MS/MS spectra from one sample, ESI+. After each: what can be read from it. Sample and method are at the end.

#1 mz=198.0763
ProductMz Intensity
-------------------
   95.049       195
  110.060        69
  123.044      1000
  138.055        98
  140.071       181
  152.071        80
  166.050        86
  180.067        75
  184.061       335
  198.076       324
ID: The ion is C9H12NO4+. Confidence 0.99. RT = 0.6 min.
Fragment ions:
- 95.049 C6H7O+
- 110.060 C6H8NO+ (loss of C3H4O3)
- 123.044 C7H7O2+ (loss of C2H5NO2)
- 138.055 C7H8NO2+ (loss of C2H4O2)
- 140.071 C7H10NO2+ (loss of C2H2O2)
- 152.071 C8H10NO2+ (loss of CH2O2)
- 166.050 C8H8NO3+ (loss of CH4O)
- 180.067 C9H10NO3+ (loss of H2O)
- 184.061 C8H10NO4+ (loss of CH2)
- 198.076 precursor

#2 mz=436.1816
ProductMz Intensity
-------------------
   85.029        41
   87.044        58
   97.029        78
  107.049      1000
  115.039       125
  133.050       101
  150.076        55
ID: Ion C18H30NO11+, likely [M+NH4]+ of C18H26O11; structure open. Confidence 1.00. RT = 0.5 min.
Possible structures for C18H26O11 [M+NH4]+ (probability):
- 7% OCc1ccccc1OC1OC(COC2OCC(O)(CO)C2O)C(O)C(O)C1O
- 7% OCc1ccc(OC2OC(COC3OCC(O)(CO)C3O)C(O)C(O)C2O)cc1
- 6% OCC1(O)COC(OCC2OC(OCc3ccc(O)cc3)C(O)C(O)C2O)C1O
- 4% OCC1OC(OCc2ccc(O)cc2)C(O)C(O)C1(O)C1OCC(O)(CO)C1O
- 76% none of these
Fragment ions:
- 85.029 C4H5O2+
- 87.044 C4H7O2+
- 97.029 C5H5O2+
- 107.049 C7H7O+
- 115.039 C5H7O3+
- 133.050 C5H9O4+
- 150.076 C5H12NO4+

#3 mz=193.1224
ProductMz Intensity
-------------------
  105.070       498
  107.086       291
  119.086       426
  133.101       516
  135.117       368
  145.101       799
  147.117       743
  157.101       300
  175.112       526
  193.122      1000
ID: The ion is C12H17O2+. Confidence 0.99. RT = 1.6 min.
Fragment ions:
- 105.070 C8H9+ (loss of C4H8O2)
- 107.086 C8H11+ (loss of C4H6O2)
- 119.086 C9H11+ (loss of C3H6O2)
- 133.101 C10H13+ (loss of C2H4O2)
- 135.117 C10H15+ (loss of C2H2O2)
- 145.101 C11H13+ (loss of CH4O2)
- 147.117 C11H15+ (loss of CH2O2)
- 157.101 C12H13+ (loss of 2 H2O)
- 175.112 C12H15O+ (loss of H2O)
- 193.122 precursor

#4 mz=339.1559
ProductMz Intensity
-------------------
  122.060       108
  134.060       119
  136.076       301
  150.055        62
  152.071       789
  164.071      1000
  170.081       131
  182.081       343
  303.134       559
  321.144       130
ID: The ion is C16H23N2O6+. Confidence 0.93. RT = 1.4 min.
Fragment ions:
- 122.060 C7H8NO+
- 134.060 C8H8NO+
- 136.076 C8H10NO+
- 150.055 C8H8NO2+
- 152.071 C8H10NO2+
- 164.071 C9H10NO2+
- 170.081 C8H12NO3+
- 182.081 C9H12NO3+
- 303.134 C16H19N2O4+ (loss of 2 H2O)
- 321.144 C16H21N2O5+ (loss of H2O)

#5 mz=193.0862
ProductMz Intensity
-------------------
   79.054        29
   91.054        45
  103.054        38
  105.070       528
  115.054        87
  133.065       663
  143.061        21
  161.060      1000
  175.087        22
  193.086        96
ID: The ion is C11H13O3+. Likely class: Phenols. Confidence 1.00. RT = 1.8 min.
Fragment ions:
- 91.054 C7H7+
- 105.070 C8H9+ (loss of C3H4O3)
- 115.054 C9H7+ (loss of C2H6O3)
- 133.065 C9H9O+ (loss of C2H4O2)
- 161.060 C10H9O2+ (loss of CH4O)
- 193.086 precursor

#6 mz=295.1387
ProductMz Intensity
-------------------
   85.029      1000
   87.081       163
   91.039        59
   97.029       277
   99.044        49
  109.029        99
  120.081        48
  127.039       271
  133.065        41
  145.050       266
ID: Ion C12H23O8+, likely [M+H]+ of C12H22O8; structure open. Confidence 0.99. RT = 1.5 min.
Fragment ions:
- 85.029 C4H5O2+
- 87.081 C5H11O+
- 91.039 C3H7O3+
- 97.029 C5H5O2+
- 99.044 C5H7O2+
- 109.029 C6H5O2+
- 127.039 C6H7O3+
- 133.065 C9H9O+
- 145.050 C6H9O4+

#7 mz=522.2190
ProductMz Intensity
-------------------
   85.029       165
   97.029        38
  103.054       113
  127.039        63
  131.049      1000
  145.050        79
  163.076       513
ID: Ion C22H36NO13+, likely [M+NH4]+ of C22H32O13; structure open. Confidence 1.00. RT = 1.4 min.
Fragment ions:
- 85.029 C4H5O2+
- 103.054 C8H7+
- 127.039 C6H7O3+
- 131.049 C9H7O+
- 145.050 C6H9O4+
- 163.076 C10H11O2+

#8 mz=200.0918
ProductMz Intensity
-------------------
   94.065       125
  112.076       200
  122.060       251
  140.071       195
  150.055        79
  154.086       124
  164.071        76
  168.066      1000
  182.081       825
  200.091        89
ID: The ion is C9H14NO4+. Confidence 1.00. RT = 0.7 min.
Fragment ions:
- 94.065 C6H8N+
- 112.076 C6H10NO+ (loss of C3H4O3)
- 122.060 C7H8NO+ (loss of C2H6O3)
- 140.071 C7H10NO2+ (loss of C2H4O2)
- 150.055 C8H8NO2+ (loss of CH6O2)
- 154.086 C8H12NO2+ (loss of CH2O2)
- 164.071 C9H10NO2+ (loss of 2 H2O)
- 168.066 C8H10NO3+ (loss of CH4O)
- 182.081 C9H12NO3+ (loss of H2O)
- 200.091 precursor

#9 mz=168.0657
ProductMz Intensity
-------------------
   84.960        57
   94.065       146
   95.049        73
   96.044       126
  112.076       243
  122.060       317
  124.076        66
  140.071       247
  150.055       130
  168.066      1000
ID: The ion is C8H10NO3+. Confidence 0.98. May be an in-source fragment of scan 8. RT = 0.7 min.
Fragment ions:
- 94.065 C6H8N+ (loss of C2H2O3)
- 95.049 C6H7O+ (loss of C2H3NO2)
- 96.044 C5H6NO+ (loss of C3H4O2)
- 112.076 C6H10NO+ (loss of C2O2)
- 122.060 C7H8NO+ (loss of CH2O2)
- 124.076 C7H10NO+ (loss of CO2)
- 140.071 C7H10NO2+ (loss of CO)
- 150.055 C8H8NO2+ (loss of H2O)
- 168.066 precursor

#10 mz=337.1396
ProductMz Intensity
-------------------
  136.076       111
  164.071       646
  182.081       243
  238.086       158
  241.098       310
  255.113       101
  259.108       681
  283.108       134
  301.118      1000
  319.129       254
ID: Ion C16H21N2O6+, likely [M+H]+ of C16H20N2O6; structure open. Confidence 0.96. RT = 1.8 min.
Fragment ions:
- 136.076 C8H10NO+
- 164.071 C9H10NO2+
- 182.081 C9H12NO3+
- 238.086 C15H12NO2+ (loss of CH9NO4)
- 241.098 C14H13N2O2+ (loss of C2H8O4)
- 255.113 C15H15N2O2+ (loss of CH6O4)
- 259.108 C14H15N2O3+ (loss of C2H6O3)
- 283.108 C16H15N2O3+ (loss of 3 H2O)
- 301.118 C16H17N2O4+ (loss of 2 H2O)
- 319.129 C16H19N2O5+ (loss of H2O)

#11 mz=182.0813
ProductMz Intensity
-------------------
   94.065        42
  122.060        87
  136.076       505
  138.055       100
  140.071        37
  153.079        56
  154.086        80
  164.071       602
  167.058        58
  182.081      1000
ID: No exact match. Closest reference: 3,4-dihydroxyphenylglycol, OCC(O)c1ccc(O)c(O)c1 ([M+H-H2O]+ 153.0546), shifted by +29.0265 (+CH3N). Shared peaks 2, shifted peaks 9. Ion formula C9H12NO3+. Treat the relationship as a lead only. RT = 1.7 min.
Fragment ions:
- 122.060 C7H8NO+ (loss of C2H4O2)
- 136.076 C8H10NO+ (loss of CH2O2)
- 138.055 C7H8NO2+ (loss of C2H4O)
- 140.071 C7H10NO2+ (loss of C2H2O)
- 154.086 C8H12NO2+ (loss of CO)
- 164.071 C9H10NO2+ (loss of H2O)
- 182.081 precursor

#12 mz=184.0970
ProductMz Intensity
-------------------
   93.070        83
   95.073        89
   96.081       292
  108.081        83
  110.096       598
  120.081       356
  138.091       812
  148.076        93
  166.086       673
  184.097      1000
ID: Ion C9H14NO3+, likely [M+H]+ of C9H13NO3; structure open. Confidence 0.97. RT = 1.5 min.
Possible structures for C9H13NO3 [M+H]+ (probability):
- 44% 2-(2,5-dimethylpyrrol-1-yl)-3-hydroxypropanoic acid, Cc1ccc(C)n1C(CO)C(=O)O
- 20% 3-(2,4-dimethyl-1H-pyrrol-3-yl)-2-hydroxypropanoic acid, Cc1c[nH]c(C)c1CC(O)C(=O)O
- 36% none of these
Fragment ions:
- 93.070 C7H9+ (loss of C2H5NO3)
- 96.081 C6H10N+ (loss of C3H4O3)
- 108.081 C7H10N+ (loss of C2H4O3)
- 110.096 C7H12N+ (loss of C2H2O3)
- 120.081 C8H10N+ (loss of CH2O2 + H2O)
- 138.091 C8H12NO+ (loss of CH2O2)
- 148.076 C9H10NO+ (loss of 2 H2O)
- 166.086 C9H12NO2+ (loss of H2O)
- 184.097 precursor

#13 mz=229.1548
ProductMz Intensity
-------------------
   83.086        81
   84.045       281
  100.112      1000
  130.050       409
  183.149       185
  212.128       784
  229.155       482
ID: Ion C11H21N2O3+, likely [M+H]+ of C11H20N2O3; structure open. Likely class: Carboxylic acids and derivatives. Confidence 0.99. RT = 1.5 min.
Possible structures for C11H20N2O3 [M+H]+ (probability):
- 49% 2-amino-5-(cyclohexylamino)-5-oxopentanoic acid, NC(CCC(=O)NC1CCCCC1)C(=O)O
- 51% none of these
Fragment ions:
- 83.086 C6H11+
- 84.045 C4H6NO+
- 100.112 C6H14N+
- 130.050 C5H8NO3+ (loss of C6H13N)
- 183.149 C10H19N2O+ (loss of CH2O2)
- 212.128 C11H18NO3+ (loss of NH3)
- 229.155 precursor

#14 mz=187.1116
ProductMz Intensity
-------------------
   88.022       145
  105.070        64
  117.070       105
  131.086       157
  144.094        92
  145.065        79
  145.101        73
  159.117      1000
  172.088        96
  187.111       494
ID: The ion is C13H15O+. Confidence 0.99. RT = 1.4 min.
Fragment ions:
- 105.070 C8H9+ (loss of C5H6O)
- 117.070 C9H9+ (loss of C4H6O)
- 131.086 C10H11+ (loss of C3H4O)
- 145.065 C10H9O+ (loss of C3H6)
- 145.101 C11H13+ (loss of C2H2O)
- 159.117 C12H15+ (loss of CO)
- 187.111 precursor

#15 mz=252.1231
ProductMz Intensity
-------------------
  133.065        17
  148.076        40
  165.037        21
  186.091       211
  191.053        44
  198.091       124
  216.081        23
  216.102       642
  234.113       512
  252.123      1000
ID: The ion is C13H18NO4+. Confidence 0.99. RT = 1.4 min.
Fragment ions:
- 148.076 C9H10NO+
- 186.091 C12H12NO+ (loss of CH6O3)
- 198.091 C13H12NO+ (loss of 3 H2O)
- 216.102 C13H14NO2+ (loss of 2 H2O)
- 234.113 C13H16NO3+ (loss of H2O)
- 252.123 precursor

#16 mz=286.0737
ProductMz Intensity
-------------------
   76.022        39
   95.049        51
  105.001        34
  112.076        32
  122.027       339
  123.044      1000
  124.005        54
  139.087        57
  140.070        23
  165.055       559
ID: Ion C12H16NO5S+, likely [M+H]+ of C12H15NO5S; structure open. Likely class: Carboxylic acids and derivatives. Confidence 1.00. RT = 0.6 min.
Possible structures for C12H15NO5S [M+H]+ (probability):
- 13% O=C(O)C(CS)NC(Cc1ccc(O)cc1)C(=O)O
- 13% NC(CSC(CC(=O)O)c1ccc(O)cc1)C(=O)O (in silico)
- 74% none of these
Fragment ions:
- 95.049 C6H7O+
- 122.027 C3H8NO2S+
- 123.044 C7H7O2+
- 165.055 C9H9O3+

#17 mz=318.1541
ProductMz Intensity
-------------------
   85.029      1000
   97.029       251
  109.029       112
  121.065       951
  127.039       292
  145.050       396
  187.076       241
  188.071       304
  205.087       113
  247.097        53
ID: The ion is C14H24NO7+. Likely class: Organooxygen compounds. Confidence 1.00. RT = 1.2 min.
Fragment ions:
- 85.029 C4H5O2+
- 97.029 C5H5O2+
- 109.029 C6H5O2+
- 121.065 C8H9O+
- 127.039 C6H7O3+
- 145.050 C6H9O4+
- 187.076 C12H11O2+
- 188.071 C11H10NO2+
- 205.087 C12H13O3+
- 247.097 C14H15O4+ (loss of H9NO3)

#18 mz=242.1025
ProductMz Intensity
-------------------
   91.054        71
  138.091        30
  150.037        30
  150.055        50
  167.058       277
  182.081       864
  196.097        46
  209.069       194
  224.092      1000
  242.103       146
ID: The ion is C11H16NO5+. Confidence 1.00. RT = 1.8 min.
Fragment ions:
- 91.054 C7H7+
- 150.055 C8H8NO2+ (loss of C3H8O3)
- 167.058 C8H9NO3+•
- 182.081 C9H12NO3+ (loss of C2H4O2)
- 196.097 C10H14NO3+ (loss of CH2O2)
- 209.069 C10H11NO4+•
- 224.092 C11H14NO4+ (loss of H2O)
- 242.103 precursor

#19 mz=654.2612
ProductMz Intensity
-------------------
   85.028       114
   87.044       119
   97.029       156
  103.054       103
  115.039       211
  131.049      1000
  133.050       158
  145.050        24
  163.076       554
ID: Ion C27H44NO17+, likely [M+NH4]+ of C27H40O17; structure open. Likely class: Fatty Acyls. Confidence 0.99. RT = 1.6 min.
Possible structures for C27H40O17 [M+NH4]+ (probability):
- 5% COc1cc(C=CCOC2OC(COC3OCC(O)(CO)C3O)C(O)C(O)C2O)ccc1OC1OC(CO)C(O)C(O)C1O (in silico)
- 4% COc1cc(C=CCOC2OC(CO)C(O)C(O)C2O)ccc1OC1OC(CO)C(O)C(OC2OCC(O)(CO)C2O)C1O (in silico)
- 3% COc1cc(C=CCOC2OC(CO)C(O)C(O)C2O)ccc1OC1OC(COC2OCC(O)(CO)C2O)C(O)C(O)C1O (in silico)
- 3% COc1cc(C=CCOC2OC(CO)C(O)C(O)C2O)ccc1OC1OC(CO)C(O)C(O)C1OC1OCC(O)(CO)C1O (in silico)
- 85% none of these
Fragment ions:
- 85.028 C4H5O2+
- 87.044 C4H7O2+
- 97.029 C5H5O2+
- 103.054 C8H7+
- 115.039 C5H7O3+
- 131.049 C9H7O+
- 133.050 C5H9O4+
- 163.076 C10H11O2+

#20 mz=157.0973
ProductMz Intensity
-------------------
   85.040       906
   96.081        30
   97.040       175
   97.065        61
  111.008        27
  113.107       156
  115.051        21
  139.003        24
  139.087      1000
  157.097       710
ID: The ion is C7H13N2O2+. Confidence 1.00. RT = 0.6 min.
Fragment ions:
- 85.040 C3H5N2O+ (loss of C4H8O)
- 97.040 C4H5N2O+ (loss of C3H8O)
- 97.065 C6H9O+ (loss of CH4N2O)
- 113.107 C6H13N2+ (loss of CO2)
- 139.087 C7H11N2O+ (loss of H2O)
- 157.097 precursor

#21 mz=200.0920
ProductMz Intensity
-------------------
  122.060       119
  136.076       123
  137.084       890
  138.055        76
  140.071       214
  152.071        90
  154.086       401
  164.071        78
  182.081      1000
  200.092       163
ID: Ion C9H14NO4+, likely [M+H]+ of C9H13NO4; structure open. Likely class: Pyridines and derivatives. Confidence 0.84. RT = 1.6 min.
Possible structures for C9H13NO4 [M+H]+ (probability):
- 15% COc1c(CO)c(CO)c[n+]([O-])c1C (in silico)
- 85% none of these
Fragment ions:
- 122.060 C7H8NO+ (loss of C2H6O3)
- 136.076 C8H10NO+ (loss of CH2O2 + H2O)
- 137.084 C8H11NO+•
- 138.055 C7H8NO2+ (loss of C2H6O2)
- 140.071 C7H10NO2+ (loss of C2H4O2)
- 152.071 C8H10NO2+ (loss of CH4O2)
- 154.086 C8H12NO2+ (loss of CH2O2)
- 164.071 C9H10NO2+ (loss of 2 H2O)
- 182.081 C9H12NO3+ (loss of H2O)
- 200.092 precursor

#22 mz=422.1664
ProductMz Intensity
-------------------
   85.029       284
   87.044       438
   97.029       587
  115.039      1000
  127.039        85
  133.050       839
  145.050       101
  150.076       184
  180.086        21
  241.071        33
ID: Level 3: related to the [M+NH4]+ ion of Phenyl 6-O-[(2R,3R,4R)-3,4-dihydroxy-4-(hydroxymethyl)tetrahydro-2-furanyl]-beta-D-glucopyranoside, OCC1(O)COC(OCC2OC(Oc3ccccc3)C(O)C(O)C2O)C1O, with +O (+15.9949 Da). (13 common, 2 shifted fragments) Ion C17H28NO11+, neutral C17H24O11. Suggests an extra oxygen (hydroxylated or oxidized form). The link is tentative. RT = 0.5 min.
Fragment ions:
- 85.029 C4H5O2+
- 87.044 C4H7O2+
- 97.029 C5H5O2+
- 115.039 C5H7O3+
- 127.039 C6H7O3+
- 133.050 C5H9O4+
- 145.050 C6H9O4+
- 150.076 C5H12NO4+
- 241.071 C11H13O6+

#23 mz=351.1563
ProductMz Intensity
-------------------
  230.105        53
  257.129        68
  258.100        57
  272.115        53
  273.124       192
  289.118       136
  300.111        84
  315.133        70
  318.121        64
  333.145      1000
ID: Ion C17H23N2O6+, likely [M+H]+ of C17H22N2O6; structure open. Confidence 0.94. RT = 1.8 min.
Fragment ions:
- 257.129 C15H17N2O2+ (loss of C2H6O4)
- 273.124 C15H17N2O3+ (loss of C2H6O3)
- 289.118 C15H17N2O4+ (loss of C2H6O2)
- 315.133 C17H19N2O4+ (loss of 2 H2O)
- 333.145 C17H21N2O5+ (loss of H2O)

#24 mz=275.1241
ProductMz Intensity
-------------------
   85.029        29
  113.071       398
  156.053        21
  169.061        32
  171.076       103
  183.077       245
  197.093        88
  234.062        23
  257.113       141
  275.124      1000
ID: Ion C11H19N2O6+, likely [M+H]+ of C11H18N2O6; structure open. Likely class: Organooxygen compounds. Confidence 0.91. RT = 0.5 min.
Possible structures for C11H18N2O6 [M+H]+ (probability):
- 20% OCC1OC(OCCc2cnc[nH]2)C(O)C(O)C1O (in silico)
- 80% none of these
Fragment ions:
- 85.029 C4H5O2+
- 113.071 C5H9N2O+
- 169.061 C7H9N2O3+
- 171.076 C7H11N2O3+
- 183.077 C8H11N2O3+ (loss of C3H8O3)
- 197.093 C9H13N2O3+ (loss of C2H6O3)
- 257.113 C11H17N2O5+ (loss of H2O)
- 275.124 precursor

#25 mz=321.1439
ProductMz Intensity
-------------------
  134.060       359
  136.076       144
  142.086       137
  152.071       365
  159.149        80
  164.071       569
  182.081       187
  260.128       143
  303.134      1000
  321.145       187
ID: The ion is C16H21N2O5+. Confidence 0.94. RT = 1.3 min.
Possible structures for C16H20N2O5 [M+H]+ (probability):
- 7% CC1=C(O)C(=CO)C(CO)=CN1Cc1cnc(C)c(O)c1CO
- 5% Cc1ncc(CO)c(Cc2nc(C)c(O)c(CO)c2CO)c1O
- 4% Cc1ncc(Cc2nc(C)c(O)c(CO)c2CO)c(CO)c1O
- 84% none of these
Fragment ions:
- 134.060 C8H8NO+
- 136.076 C8H10NO+
- 142.086 C7H12NO2+
- 152.071 C8H10NO2+
- 164.071 C9H10NO2+
- 182.081 C9H12NO3+
- 260.128 C15H18NO3+ (loss of CH3NO2)
- 303.134 C16H19N2O4+ (loss of H2O)
- 321.145 precursor

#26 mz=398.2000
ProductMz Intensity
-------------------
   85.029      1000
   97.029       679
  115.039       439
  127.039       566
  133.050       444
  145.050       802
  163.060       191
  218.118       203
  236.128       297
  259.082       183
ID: The ion is C16H32NO10+. Likely class: Fatty Acyls. Confidence 1.00. RT = 1.8 min.
Fragment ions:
- 85.029 C4H5O2+
- 97.029 C5H5O2+
- 115.039 C5H7O3+
- 127.039 C6H7O3+
- 133.050 C5H9O4+
- 145.050 C6H9O4+
- 163.060 C6H11O5+
- 218.118 C13H16NO2+
- 236.128 C13H18NO3+

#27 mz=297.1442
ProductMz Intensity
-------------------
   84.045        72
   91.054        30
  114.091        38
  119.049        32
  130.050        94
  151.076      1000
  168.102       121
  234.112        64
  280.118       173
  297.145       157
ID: The ion is C14H21N2O5+. Likely class: Carboxylic acids and derivatives. Confidence 1.00. RT = 1.1 min.
Fragment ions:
- 84.045 C4H6NO+
- 130.050 C5H8NO3+
- 151.076 C9H11O2+
- 168.102 C9H14NO2+
- 234.112 C13H16NO3+ (loss of CH5NO2)
- 280.118 C14H18NO5+ (loss of NH3)
- 297.145 precursor

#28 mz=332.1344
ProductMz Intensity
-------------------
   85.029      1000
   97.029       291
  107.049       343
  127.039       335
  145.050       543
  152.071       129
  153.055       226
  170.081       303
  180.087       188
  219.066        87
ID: The ion is C14H22NO8+. Likely class: Organooxygen compounds. Confidence 1.00. RT = 0.7 min.
Fragment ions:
- 85.029 C4H5O2+
- 97.029 C5H5O2+
- 107.049 C7H7O+
- 127.039 C6H7O3+
- 145.050 C6H9O4+
- 152.071 C8H10NO2+
- 153.055 C8H9O3+
- 170.081 C8H12NO3+
- 180.087 C6H14NO5+
- 219.066 C12H11O4+

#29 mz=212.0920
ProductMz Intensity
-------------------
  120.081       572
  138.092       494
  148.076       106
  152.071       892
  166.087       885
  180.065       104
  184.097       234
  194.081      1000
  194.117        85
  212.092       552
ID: The ion is C10H14NO4+. Confidence 1.00. RT = 1.7 min.
Fragment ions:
- 120.081 C8H10N+ (loss of C2H4O4)
- 138.092 C8H12NO+ (loss of C2H2O3)
- 148.076 C9H10NO+ (loss of CH2O2 + H2O)
- 152.071 C8H10NO2+ (loss of C2H4O2)
- 166.087 C9H12NO2+ (loss of CH2O2)
- 180.065 C9H10NO3+ (loss of CH4O)
- 184.097 C9H14NO3+ (loss of CO)
- 194.081 C10H12NO3+ (loss of H2O)
- 212.092 precursor

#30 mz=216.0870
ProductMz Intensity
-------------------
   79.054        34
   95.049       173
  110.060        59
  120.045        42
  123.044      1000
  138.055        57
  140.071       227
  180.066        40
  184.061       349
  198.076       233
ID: The ion is C9H14NO5+. Confidence 1.00. RT = 0.5 min.
Fragment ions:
- 95.049 C6H7O+
- 110.060 C6H8NO+
- 120.045 C7H6NO+ (loss of C2H8O4)
- 123.044 C7H7O2+ (loss of C2H7NO3)
- 138.055 C7H8NO2+ (loss of C2H6O3)
- 140.071 C7H10NO2+ (loss of C2H4O3)
- 184.061 C8H10NO4+ (loss of CH4O)
- 198.076 C9H12NO4+ (loss of H2O)

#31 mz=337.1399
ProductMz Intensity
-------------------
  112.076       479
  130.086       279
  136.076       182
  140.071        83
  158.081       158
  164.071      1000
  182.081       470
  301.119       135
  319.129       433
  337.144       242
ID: The ion is C16H21N2O6+. Confidence 0.93. RT = 0.6 min.
Fragment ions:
- 112.076 C6H10NO+
- 130.086 C6H12NO2+
- 136.076 C8H10NO+
- 140.071 C7H10NO2+
- 158.081 C7H12NO3+
- 164.071 C9H10NO2+
- 182.081 C9H12NO3+
- 301.119 C16H17N2O4+ (loss of 2 H2O)
- 319.129 C16H19N2O5+ (loss of H2O)

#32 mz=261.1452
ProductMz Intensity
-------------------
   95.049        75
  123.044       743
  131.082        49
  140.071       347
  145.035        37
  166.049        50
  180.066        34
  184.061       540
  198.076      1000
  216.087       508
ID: The ion is C11H21N2O5+. Confidence 0.99. RT = 0.6 min.
Fragment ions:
- 95.049 C6H7O+
- 123.044 C7H7O2+
- 131.082 C5H11N2O2+
- 140.071 C7H10NO2+
- 166.049 C8H8NO3+ (loss of C3H13NO2)
- 184.061 C8H10NO4+ (loss of C3H11NO)
- 198.076 C9H12NO4+ (loss of C2H9NO)
- 216.087 C9H14NO5+ (loss of C2H7N)

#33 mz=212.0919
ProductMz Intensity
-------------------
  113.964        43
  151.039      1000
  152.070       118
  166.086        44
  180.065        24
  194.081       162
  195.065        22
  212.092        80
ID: Ion C10H14NO4+, likely [M+H]+ of C10H13NO4; structure open. Confidence 0.92. RT = 0.7 min.
Possible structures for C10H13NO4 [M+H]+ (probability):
- 20% 2-aminoethyl 4-hydroxy-3-methoxybenzoate, COc1cc(C(=O)OCCN)ccc1O
- 11% COc1ccc(O)c(C(=O)OCCN)c1 (in silico)
- 69% none of these
Fragment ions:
- 151.039 C8H7O3+ (loss of C2H7NO)
- 152.070 C8H10NO2+ (loss of C2H4O2)
- 166.086 C9H12NO2+ (loss of CH2O2)
- 194.081 C10H12NO3+ (loss of H2O)
- 212.092 precursor

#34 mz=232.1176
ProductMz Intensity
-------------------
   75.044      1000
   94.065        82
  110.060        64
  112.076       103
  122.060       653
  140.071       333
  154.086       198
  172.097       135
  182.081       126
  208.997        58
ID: The ion is C10H18NO5+. Confidence 0.97. RT = 0.7 min.
Fragment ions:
- 75.044 C3H7O2+
- 94.065 C6H8N+
- 110.060 C6H8NO+
- 112.076 C6H10NO+
- 122.060 C7H8NO+
- 140.071 C7H10NO2+ (loss of C3H8O3)
- 154.086 C8H12NO2+ (loss of C2H6O3)
- 172.097 C8H14NO3+ (loss of C2H4O2)
- 182.081 C9H12NO3+ (loss of CH6O2)

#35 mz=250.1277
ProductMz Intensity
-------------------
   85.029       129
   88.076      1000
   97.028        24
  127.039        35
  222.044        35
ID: Ion C10H20NO6+, likely [M+H]+ of C10H19NO6; structure open. Confidence 0.95. RT = 0.6 min.
Possible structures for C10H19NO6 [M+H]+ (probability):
- 9% 2-(hydroxymethyl)-6-morpholin-4-yloxane-3,4,5-triol, OCC1OC(N2CCOCC2)C(O)C(O)C1O
- 3% N-[3,4,5-trihydroxy-6-(hydroxymethyl)oxan-2-yl]butanamide, CCCC(=O)NC1OC(CO)C(O)C(O)C1O
- 88% none of these
Fragment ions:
- 85.029 C4H5O2+
- 88.076 C4H10NO+

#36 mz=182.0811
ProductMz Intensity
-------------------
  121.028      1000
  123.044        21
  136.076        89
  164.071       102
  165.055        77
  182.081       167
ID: The ion is C9H12NO3+. Confidence 1.00. RT = 0.5 min.
Fragment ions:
- 121.028 C7H5O2+ (loss of C2H7NO)
- 136.076 C8H10NO+ (loss of CH2O2)
- 164.071 C9H10NO2+ (loss of H2O)
- 165.055 C9H9O3+ (loss of NH3)
- 182.081 precursor

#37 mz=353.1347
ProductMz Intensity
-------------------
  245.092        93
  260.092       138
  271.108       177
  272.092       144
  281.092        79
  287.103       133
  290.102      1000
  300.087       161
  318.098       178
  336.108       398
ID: The ion is C16H21N2O7+. Confidence 0.99. RT = 1.7 min.
Fragment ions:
- 245.092 C13H13N2O3+
- 260.092 C14H14NO4+ (loss of C2H7NO3)
- 271.108 C15H15N2O3+ (loss of CH6O4)
- 272.092 C15H14NO4+ (loss of CH7NO3)
- 281.092 C16H13N2O3+ (loss of H8O4)
- 287.103 C15H15N2O4+ (loss of CH6O3)
- 290.102 C15H16NO5+ (loss of CH5NO2)
- 300.087 C16H14NO5+ (loss of 2 H2O + NH3)
- 318.098 C16H16NO6+ (loss of H2O + NH3)
- 336.108 C16H18NO7+ (loss of NH3)

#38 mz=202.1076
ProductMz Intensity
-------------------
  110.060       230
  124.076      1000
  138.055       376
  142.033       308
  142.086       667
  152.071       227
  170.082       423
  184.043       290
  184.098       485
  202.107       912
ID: The ion is C9H16NO4+. Confidence 0.99. RT = 0.6 min.
Fragment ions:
- 110.060 C6H8NO+ (loss of C3H8O3)
- 124.076 C7H10NO+ (loss of C2H6O3)
- 138.055 C7H8NO2+ (loss of C2H8O2)
- 142.086 C7H12NO2+ (loss of C2H4O2)
- 152.071 C8H10NO2+ (loss of CH6O2)
- 170.082 C8H12NO3+ (loss of CH4O)
- 184.098 C9H14NO3+ (loss of H2O)
- 202.107 precursor

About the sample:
Species: Cucumis melo
Instrument: Q Exactive
Study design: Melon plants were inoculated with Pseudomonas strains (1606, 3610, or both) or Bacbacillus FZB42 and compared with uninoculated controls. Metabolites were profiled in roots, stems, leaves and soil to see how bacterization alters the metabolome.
Material: leaf 6
Treatment: Pseudomonas 3610
Study: bacterized plants
Accession: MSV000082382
